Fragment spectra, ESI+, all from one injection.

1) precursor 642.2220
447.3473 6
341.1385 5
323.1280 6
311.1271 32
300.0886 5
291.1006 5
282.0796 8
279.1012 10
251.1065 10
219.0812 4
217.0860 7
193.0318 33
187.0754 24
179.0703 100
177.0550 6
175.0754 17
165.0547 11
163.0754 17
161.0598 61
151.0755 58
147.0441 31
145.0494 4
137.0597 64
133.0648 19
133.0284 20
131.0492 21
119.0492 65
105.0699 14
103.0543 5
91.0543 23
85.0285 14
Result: Ion formula C29H40NO13S+; adduct and structure open. Estimated probability 0.92. Elutes at 7.9 min.
Peaks: 85.0285 C4H5O2+ | 91.0543 C7H7+ | 103.0543 C8H7+ | 105.0699 C8H9+ | 119.0492 C8H7O+ | 131.0492 C9H7O+ | 133.0284 C8H5O2+ | 133.0648 C9H9O+ | 137.0597 C8H9O2+ | 145.0494 C6H9O4+ | 147.0441 C9H7O2+ | 151.0755 C9H11O2+ | 161.0598 C10H9O2+ | 163.0754 C10H11O2+ | 165.0547 C9H9O3+ | 175.0754 C11H11O2+ | 177.0550 C10H9O3+ | 179.0703 C10H11O3+ | 187.0754 C12H11O2+ | 193.0318 C10H9O2S+ | 217.0860 C13H13O3+ | 219.0812 C16H11O+ | 251.1065 C17H15O2+ | 279.1012 C18H15O3+ | 282.0796 C13H16NO4S+ | 291.1006 C19H15O3+ | 300.0886 C13H18NO5S+ | 311.1271 C19H19O4+ | 323.1280 C20H19O4+ | 341.1385 C20H21O5+

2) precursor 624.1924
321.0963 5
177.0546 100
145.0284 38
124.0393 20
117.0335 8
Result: Ion formula C28H34NO15+; adduct and structure open. Estimated probability 0.96. Elutes at 7.9 min.
Peaks: 117.0335 C8H5O+ | 124.0393 C6H6NO2+ | 145.0284 C9H5O2+ | 177.0546 C10H9O3+ | 321.0963 C16H17O7+

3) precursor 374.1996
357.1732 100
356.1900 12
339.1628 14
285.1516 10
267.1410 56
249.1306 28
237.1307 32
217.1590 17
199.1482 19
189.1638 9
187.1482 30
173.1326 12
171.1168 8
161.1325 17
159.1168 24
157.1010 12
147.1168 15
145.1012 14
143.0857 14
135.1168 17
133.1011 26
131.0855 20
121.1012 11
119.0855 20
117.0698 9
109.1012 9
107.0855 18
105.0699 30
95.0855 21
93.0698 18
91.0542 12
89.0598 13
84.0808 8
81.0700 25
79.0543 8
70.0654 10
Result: No annotation. Elutes at 7.9 min.

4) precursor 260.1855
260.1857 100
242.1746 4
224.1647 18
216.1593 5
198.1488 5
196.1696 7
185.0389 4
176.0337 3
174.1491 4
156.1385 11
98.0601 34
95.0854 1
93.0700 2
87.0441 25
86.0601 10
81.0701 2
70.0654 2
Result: Ion formula C13H26NO4+; adduct and structure open. Estimated probability 0.99. Elutes at 7.9 min.
Peaks: 70.0654 C4H8N+ | 81.0701 C6H9+ | 86.0601 C4H8NO+ | 87.0441 C4H7O2+ | 93.0700 C7H9+ | 95.0854 C7H11+ | 98.0601 C5H8NO+ | 156.1385 C9H18NO+ | 174.1491 C9H20NO2+ (C4H6O2 lost) | 196.1696 C12H22NO+ (CH2O2 + H2O lost) | 198.1488 C11H20NO2+ (C2H6O2 lost) | 216.1593 C11H22NO3+ (C2H4O lost) | 224.1647 C13H22NO2+ (2 H2O lost) | 242.1746 C13H24NO3+ (H2O lost) | 260.1857 C13H26NO4+ (precursor)

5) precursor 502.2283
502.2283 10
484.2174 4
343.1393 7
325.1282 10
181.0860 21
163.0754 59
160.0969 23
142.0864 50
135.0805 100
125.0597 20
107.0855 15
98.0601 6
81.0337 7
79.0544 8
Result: Best ion formula, uncertain: C23H36NO11+. Estimated probability 0.66. Elutes at 7.9 min.
Peaks: 79.0544 C6H7+ | 81.0337 C5H5O+ | 98.0601 C5H8NO+ | 107.0855 C8H11+ | 125.0597 C7H9O2+ | 135.0805 C9H11O+ | 142.0864 C7H12NO2+ | 160.0969 C7H14NO3+ | 163.0754 C10H11O2+ | 181.0860 C10H13O3+ | 325.1282 C16H21O7+ | 343.1393 C16H23O8+ | 484.2174 C23H34NO10+ (H2O lost) | 502.2283 C23H36NO11+ (precursor)

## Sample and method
Organism: Solanum lycopersicum
Mass spectrometer: Q Exactive
Sample metadata: extract: methanol-water (1:1); material: Roots; method: Scherzo column, positive ESI, Q Exactive
Data set: Tomato Endophyte Positive Mode
